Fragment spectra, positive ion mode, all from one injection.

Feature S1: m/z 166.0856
major, above 20% of base peak: m/z 103.054 [C8H7+],120.081 [C8H10N+ phenylalanine immonium]
minor, below 20%: m/z 91.054 [C7H7+ benzyl/tropylium],93.069 [C7H9+ (piece *Cc1ccccc1)],102.046,104.057,107.048,118.064,119.071,121.083
Assignment: Best structure, with high confidence: Phenylalanine, NC(Cc1ccccc1)C(=O)O (C9H11NO2, [M+H]+). Class: Carboxylic acids and derivatives. Confidence 0.93. It comes off at 33 s.
Possible structures for C9H11NO2 [M+H]+ (probability): Phenylalanine, NC(Cc1ccccc1)C(=O)O: 93%; none of these: 7%

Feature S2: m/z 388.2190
major, above 20% of base peak: m/z 113.070 [C5H9N2O+],132.102 [C6H14NO2+],141.066 [C6H9N2O2+],157.061 [C6H9N2O3+],158.090,169.059,186.086 [C7H12N3O3+],212.104
minor, below 20%: m/z 143.120,254.147
Assignment: Ion C16H30N5O6+, likely [M+H]+ of C16H29N5O6; structure open. Class: Polypeptides. Confidence 0.96. It comes off at 50 s.

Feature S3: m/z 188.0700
major, above 20% of base peak: m/z 115.054 [C9H7+],117.058,118.067,128.050 [C9H6N+],133.062,142.065 [C10H8N+],143.074,144.080,146.061,162.054 [C9H8NO2+]
Assignment: The ion is C11H10NO2+. Confidence 0.97. It comes off at 52 s.

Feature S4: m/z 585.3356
major, above 20% of base peak: m/z 211.153,371.203,585.335 [precursor]
minor, below 20%: m/z 157.108 [C6H13N4O+],215.140,299.218 [C13H27N6O2+],354.175,372.205,374.163 [C14H24N5O7+],486.269
Assignment: Ion C25H45N8O8+, likely [M+H]+ of C25H44N8O8; structure open. Confidence 0.94. It comes off at 62 s.
Possible structures for C25H44N8O8 [M+H]+ (probability): CC(C)C(NC(=O)C1CCCN1C(=O)C(CC(=O)O)NC(=O)C(NC(=O)C(N)CCCNC(=N)N)C(C)C)C(=O)O (in silico): 17%; none of these: 83%

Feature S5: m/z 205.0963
major, above 20% of base peak: m/z 115.055 [C9H7+],118.065 [C8H8N+ (piece *c1c[nH]c2ccccc12)],130.065 [C9H8N+ indolylmethyl (quinolinium)],132.080 [C9H10N+ (piece *Cc1c[nH]c2ccccc12)],142.065 [C10H8N+],143.073,144.080 [C10H10N+],146.059 [C9H8NO+],170.058 [C11H8NO+],188.071 [C11H10NO2+]
Assignment: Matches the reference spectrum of Tryptophan. Formula C11H12N2O2, ion [M+H]+, structure NC(Cc1c[nH]c2ccccc12)C(=O)O. It comes off at 63 s.

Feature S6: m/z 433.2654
major, above 20% of base peak: m/z 173.128 [C8H17N2O2+],201.123 [C9H17N2O3+]
minor, below 20%: m/z 101.070 [C4H9N2O+],128.106 [C7H14NO+],129.103 [C6H13N2O+],144.082,174.130,187.107 [C8H15N2O3+],215.138 [C10H19N2O3+],233.149 [C10H21N2O4+]
Assignment: Ion C19H37N4O7+, likely [M+H]+ of C19H36N4O7; structure open. Confidence 0.97. It comes off at 84 s.

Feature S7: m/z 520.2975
major, above 20% of base peak: m/z 173.128 [C8H17N2O2+],187.143,201.122 [C9H17N2O3+],207.097 [C7H15N2O5+],215.137 [C10H19N2O3+],302.174
minor, below 20%: m/z 142.122 [C8H16NO+],174.131,314.205,415.262 [C17H39N2O9+]
Assignment: Ion C22H42N5O9+, likely [M+H]+ of C22H41N5O9; structure open. Confidence 0.97. It comes off at 85 s.

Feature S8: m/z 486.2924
major, above 20% of base peak: m/z 157.095,185.165 [C10H21N2O+],187.106,274.139 [C11H20N3O5+]
minor, below 20%: m/z 185.092 [C8H13N2O3+],188.110,213.161 [C11H21N2O2+],214.164,256.128 [C11H18N3O4+],275.141
Assignment: Ion C22H40N5O7+, likely [M+H]+ of C22H39N5O7; structure open. Class: Polypeptides. Confidence 0.98. It comes off at 117 s.
Possible structures for C22H39N5O7 [M+H]+ (probability): CC(C)CC(NC(=O)C(N)C(C)C)C(=O)NC(CO)C(=O)N1CCCC1C(=O)NC(C)C(=O)O: 30%; CCC(C)C(NC(=O)C(N)C(C)C)C(=O)NC(CO)C(=O)N1CCCC1C(=O)NC(C)C(=O)O (in silico): 5%; none of these: 65%

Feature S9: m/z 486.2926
major, above 20% of base peak: m/z 185.091 [C8H13N2O3+],185.164 [C10H21N2O+],187.107 [C8H15N2O3+],213.158,274.140 [C11H20N3O5+]
minor, below 20%: m/z 157.097 [C7H13N2O2+],167.082 [C8H11N2O2+],188.109,201.123 [C9H17N2O3+],256.126
Assignment: Ion C22H40N5O7+, likely [M+H]+ of C22H39N5O7; structure open. Class: Polypeptides. Confidence 1.00. It comes off at 122 s.
Possible structures for C22H39N5O7 [M+H]+ (probability): CC(C)CC(NC(=O)C(N)C(C)C)C(=O)NC(CO)C(=O)N1CCCC1C(=O)NC(C)C(=O)O: 30%; CCC(C)C(NC(=O)C(N)C(C)C)C(=O)NC(CO)C(=O)N1CCCC1C(=O)NC(C)C(=O)O (in silico): 5%; none of these: 65%

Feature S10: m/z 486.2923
major, above 20% of base peak: m/z 185.164 [C10H21N2O+],187.107 [C8H15N2O3+],274.139 [C11H20N3O5+]
minor, below 20%: m/z 157.096 [C7H13N2O2+],167.081 [C8H11N2O2+],185.091 [C8H13N2O3+],188.110,213.159 [C11H21N2O2+],256.128 [C11H18N3O4+],300.193
Assignment: Ion C22H40N5O7+, likely [M+H]+ of C22H39N5O7; structure open. Class: Polypeptides. Confidence 1.00. It comes off at 124 s.
Possible structures for C22H39N5O7 [M+H]+ (probability): CC(C)CC(NC(=O)C(N)C(C)C)C(=O)NC(CO)C(=O)N1CCCC1C(=O)NC(C)C(=O)O: 30%; CCC(C)C(NC(=O)C(N)C(C)C)C(=O)NC(CO)C(=O)N1CCCC1C(=O)NC(C)C(=O)O (in silico): 5%; none of these: 65%

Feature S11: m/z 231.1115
major, above 20% of base peak: m/z 130.064 [C9H8N+],143.072,146.060 [C9H8NO+],158.095 [C11H12N+],168.080 [C12H10N+]
minor, below 20%: m/z 117.058,144.078,154.066 [C11H8N+],156.080 [C11H10N+],159.099
Assignment: C13H14N2O2, [M+H]+: Tetrahydroharman-3-carboxylic acid or an isomer (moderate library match). CC1NC(C(=O)O)Cc2c1[nH]c1ccccc21. It comes off at 139 s.

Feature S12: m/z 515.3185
major, above 20% of base peak: m/z 171.148 [C9H19N2O+],199.143 [C10H19N2O2+],228.133 [C10H18N3O3+],327.203
minor, below 20%: m/z 129.102 [C6H13N2O+],157.097 [C7H13N2O2+],189.123 [C8H17N2O3+],200.140,299.205,317.179
Assignment: Ion C23H43N6O7+, likely [M+H]+ of C23H42N6O7; structure open. Confidence 0.92. It comes off at 140 s.
Possible structures for C23H42N6O7 [M+H]+ (probability): CC(NC(=O)C(NC(=O)CNC(=O)C(C)NC(=O)C(NC(=O)C(N)C(C)C)C(C)C)C(C)C)C(=O)O (in silico): 17%; none of these: 83%

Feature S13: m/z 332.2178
major, above 20% of base peak: m/z 128.107 [C7H14NO+],173.128 [C8H17N2O2+]
minor, below 20%: m/z 101.071 [C4H9N2O+],110.096 [C7H12N+],112.112 [C7H14N+],129.103 [C6H13N2O+],155.115,174.132,201.123 [C9H17N2O3+],231.167
Assignment: Ion C15H30N3O5+, likely [M+H]+ of C15H29N3O5; structure open. Class: Carboxylic acids and derivatives. Confidence 0.95. It comes off at 140 s.

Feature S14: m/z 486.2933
major, above 20% of base peak: m/z 185.165 [C10H21N2O+],187.108 [C8H15N2O3+],274.140 [C11H20N3O5+]
minor, below 20%: m/z 157.097 [C7H13N2O2+],167.081 [C8H11N2O2+],185.091 [C8H13N2O3+],188.110,213.159 [C11H21N2O2+],256.129 [C11H18N3O4+],275.142
Assignment: Ion C22H40N5O7+, likely [M+H]+ of C22H39N5O7; structure open. Class: Polypeptides. Confidence 1.00. It comes off at 141 s.
Possible structures for C22H39N5O7 [M+H]+ (probability): CC(C)CC(NC(=O)C(N)C(C)C)C(=O)NC(CO)C(=O)N1CCCC1C(=O)NC(C)C(=O)O: 30%; CCC(C)C(NC(=O)C(N)C(C)C)C(=O)NC(CO)C(=O)N1CCCC1C(=O)NC(C)C(=O)O (in silico): 5%; none of these: 65%

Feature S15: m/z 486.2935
major, above 20% of base peak: m/z 185.164 [C10H21N2O+],187.107 [C8H15N2O3+],274.140 [C11H20N3O5+]
minor, below 20%: m/z 157.097 [C7H13N2O2+],167.081 [C8H11N2O2+],185.091 [C8H13N2O3+],188.110,213.159 [C11H21N2O2+],256.129 [C11H18N3O4+],300.191
Assignment: Ion C22H40N5O7+, likely [M+H]+ of C22H39N5O7; structure open. Class: Polypeptides. Confidence 1.00. It comes off at 143 s.
Possible structures for C22H39N5O7 [M+H]+ (probability): CC(C)CC(NC(=O)C(N)C(C)C)C(=O)NC(CO)C(=O)N1CCCC1C(=O)NC(C)C(=O)O: 30%; CCC(C)C(NC(=O)C(N)C(C)C)C(=O)NC(CO)C(=O)N1CCCC1C(=O)NC(C)C(=O)O (in silico): 5%; none of these: 65%

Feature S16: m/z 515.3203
major, above 20% of base peak: m/z 171.149 [C9H19N2O+],199.144 [C10H19N2O2+],200.141,228.134 [C10H18N3O3+],270.180 [C13H24N3O3+],327.203 [C15H27N4O4+]
minor, below 20%: m/z 129.102 [C6H13N2O+],157.096 [C7H13N2O2+],189.122 [C8H17N2O3+],299.207 [C14H27N4O3+]
Assignment: Ion C23H43N6O7+, likely [M+H]+ of C23H42N6O7; structure open. Confidence 0.93. It comes off at 149 s.
Possible structures for C23H42N6O7 [M+H]+ (probability): CC(NC(=O)C(NC(=O)CNC(=O)C(C)NC(=O)C(NC(=O)C(N)C(C)C)C(C)C)C(C)C)C(=O)O (in silico): 17%; none of these: 83%

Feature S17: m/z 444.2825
major, above 20% of base peak: m/z 171.149 [C9H19N2O+],175.107 [C7H15N2O3+],199.144 [C10H19N2O2+],246.143 [C10H20N3O4+]
minor, below 20%: m/z 118.087 [C5H12NO2+],129.066 [C5H9N2O2+],129.102 [C6H13N2O+],171.112 [C8H15N2O2+],172.152,201.122 [C9H17N2O3+]
Assignment: Ion C20H38N5O6+, likely [M+H]+ of C20H37N5O6; structure open. Class: Polypeptides. Confidence 0.97. It comes off at 149 s.
Possible structures for C20H37N5O6 [M+H]+ (probability): CC(NC(=O)C(NC(=O)C(N)C(C)C)C(C)C)C(=O)NCC(=O)NC(C(=O)O)C(C)C (in silico): 19%; none of these: 81%

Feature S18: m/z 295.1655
major, above 20% of base peak: m/z 133.075 [C8H9N2+],195.112 [C10H15N2O2+],197.128 [C10H17N2O2+],295.166 [precursor]
minor, below 20%: m/z 95.061 [C5H7N2+],97.076 [C5H9N2+],101.060 [C5H9O2+],136.074,177.102 [C10H13N2O+],196.116
Assignment: The ion is C15H23N2O4+. Confidence 0.99. It comes off at 152 s.

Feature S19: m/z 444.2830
major, above 20% of base peak: m/z 171.149 [C9H19N2O+],175.107 [C7H15N2O3+],199.144 [C10H19N2O2+],246.145 [C10H20N3O4+]
minor, below 20%: m/z 118.086 [C5H12NO2+],129.066 [C5H9N2O2+],129.102 [C6H13N2O+],171.113 [C8H15N2O2+],172.152,201.123 [C9H17N2O3+]
Assignment: Ion C20H38N5O6+, likely [M+H]+ of C20H37N5O6; structure open. Confidence 0.98. It comes off at 157 s.
Possible structures for C20H37N5O6 [M+H]+ (probability): CC(NC(=O)C(NC(=O)C(N)C(C)C)C(C)C)C(=O)NCC(=O)NC(C(=O)O)C(C)C (in silico): 19%; none of these: 81%

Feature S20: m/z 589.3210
major, above 20% of base peak: m/z 171.112 [C8H15N2O2+],187.072,258.109,286.140,287.142,357.177,371.194 [C16H27N4O6+],442.267
minor, below 20%: m/z 300.159 [C18H22NO3+],329.181
Assignment: Ion C25H45N6O10+, likely [M+H]+ of C25H44N6O10; structure open. Class: Carboxylic acids and derivatives. Confidence 0.98. It comes off at 161 s.

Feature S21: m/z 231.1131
major, above 20% of base peak: m/z 130.065 [C9H8N+ indolylmethyl (quinolinium)],143.073,158.097 [C11H12N+],168.081 [C12H10N+]
minor, below 20%: m/z 144.078,146.060 [C9H8NO+],154.065 [C11H8N+],156.080 [C11H10N+],157.088,159.099
Assignment: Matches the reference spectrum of Tetrahydroharman-3-carboxylic acid. Formula C13H14N2O2, ion [M+H]+, structure CC1NC(C(=O)O)Cc2c1[nH]c1ccccc21. Belongs to Harmala alkaloids. It comes off at 164 s.

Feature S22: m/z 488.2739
major, above 20% of base peak: m/z 132.102 [C6H14NO2+],143.118 [C7H15N2O+],159.077 [C6H11N2O3+],171.113 [C8H15N2O2+],187.071 [C7H11N2O4+],203.140 [C9H19N2O3+],286.140 [C12H20N3O5+]
minor, below 20%: m/z 141.066 [C6H9N2O2+],287.143,357.176 [C15H25N4O6+]
Assignment: Ion C21H38N5O8+, likely [M+H]+ of C21H37N5O8; structure open. Confidence 0.98. It comes off at 170 s.
Possible structures for C21H37N5O8 [M+H]+ (probability): CC(C)CC(NC(=O)C(C)NC(=O)C(CC(=O)O)NC(=O)C(C)NC(=O)C(N)C(C)C)C(=O)O (in silico): 8%; CCC(C)C(NC(=O)C(C)NC(=O)C(CC(=O)O)NC(=O)C(C)NC(=O)C(N)C(C)C)C(=O)O (in silico): 3%; none of these: 89%

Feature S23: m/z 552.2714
major, above 20% of base peak: m/z 171.112 [C8H15N2O2+],199.107 [C9H15N2O3+],207.113 [C11H15N2O2+],221.114 [C8H17N2O5+],282.145 [C13H20N3O4+],318.167
minor, below 20%: m/z 120.079 [C8H10N+],203.102 [C8H15N2O4+],300.156 [C13H22N3O5+],319.168
Assignment: Ion C25H38N5O9+, likely [M+H]+ of C25H37N5O9; structure open. Confidence 0.96. It comes off at 172 s.
Possible structures for C25H37N5O9 [M+H]+ (probability): CC(O)C(NC(=O)C(NC(=O)C1CCCN1C(=O)C(Cc1ccccc1)NC(=O)C(N)CO)C(C)O)C(=O)O (in silico): 13%; CC(N)C(=O)NC(Cc1ccc(O)cc1)C(=O)N1CCCC1C(=O)NC(C(=O)NC(C(=O)O)C(C)O)C(C)O (in silico): 3%; none of these: 84%

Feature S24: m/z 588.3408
major, above 20% of base peak: m/z 157.135,158.093 [C6H12N3O2+],185.130,186.089,216.099 [C9H10N7+],268.167,286.178,287.137 [C16H19N2O3+],341.184 [C15H25N4O5+],471.261
Assignment: Ion C25H46N7O9+, likely [M+H]+ of C25H45N7O9; structure open. Confidence 0.99. It comes off at 182 s.

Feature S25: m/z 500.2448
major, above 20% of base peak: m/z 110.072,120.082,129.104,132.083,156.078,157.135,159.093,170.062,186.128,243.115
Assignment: Unknown. It comes off at 249 s.

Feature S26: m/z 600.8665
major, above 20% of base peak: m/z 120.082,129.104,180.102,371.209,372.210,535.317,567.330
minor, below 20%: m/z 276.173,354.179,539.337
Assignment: No annotation. It comes off at 275 s.

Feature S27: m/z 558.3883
major, above 20% of base peak: m/z 199.181 [C11H23N2O+],201.124 [C9H17N2O3+],227.176 [C12H23N2O2+],233.150 [C10H21N2O4+]
minor, below 20%: m/z 173.128 [C8H17N2O2+],200.184,228.179,314.207 [C15H28N3O4+],326.245 [C17H32N3O3+],427.292
Assignment: Ion C27H52N5O7+, likely [M+H]+ of C27H51N5O7; structure open. Confidence 0.99. It comes off at 292 s.

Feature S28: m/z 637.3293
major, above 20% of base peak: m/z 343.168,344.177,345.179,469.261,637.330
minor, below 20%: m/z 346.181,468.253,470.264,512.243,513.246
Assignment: Unassigned. It comes off at 295 s.

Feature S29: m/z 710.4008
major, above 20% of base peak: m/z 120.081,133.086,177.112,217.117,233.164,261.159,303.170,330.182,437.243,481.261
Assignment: Unknown. It comes off at 304 s.

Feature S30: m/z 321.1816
major, above 20% of base peak: m/z 108.081 [C7H10N+],126.091 [C7H12NO+],136.076 [C8H10NO+],150.091 [C9H12NO+],168.102 [C9H14NO2+],178.086 [C10H12NO2+],196.096 [C10H14NO3+]
minor, below 20%: m/z 134.096 [C9H12N+],151.094,275.175 [C16H23N2O2+]
Assignment: Ion C17H25N2O4+, likely [M+H]+ of C17H24N2O4; structure open. Confidence 0.91. It comes off at 305 s.

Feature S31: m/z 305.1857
major, above 20% of base peak: m/z 138.090 [C8H12NO+],180.101 [C10H14NO2+]
minor, below 20%: m/z 108.081 [C7H10N+],120.081 [C8H10N+],121.087 [C5H13O3+],124.075 [C7H10NO+],162.091 [C10H12NO+],166.086 [C9H12NO2+],181.106,245.164 [C15H21N2O+]
Assignment: The ion is C17H25N2O3+. Confidence 0.98. It comes off at 305 s.

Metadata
Listed for the study as a whole: Homo sapiens, Rattus norvegicus
Mass spectrometer: maXis
Preparation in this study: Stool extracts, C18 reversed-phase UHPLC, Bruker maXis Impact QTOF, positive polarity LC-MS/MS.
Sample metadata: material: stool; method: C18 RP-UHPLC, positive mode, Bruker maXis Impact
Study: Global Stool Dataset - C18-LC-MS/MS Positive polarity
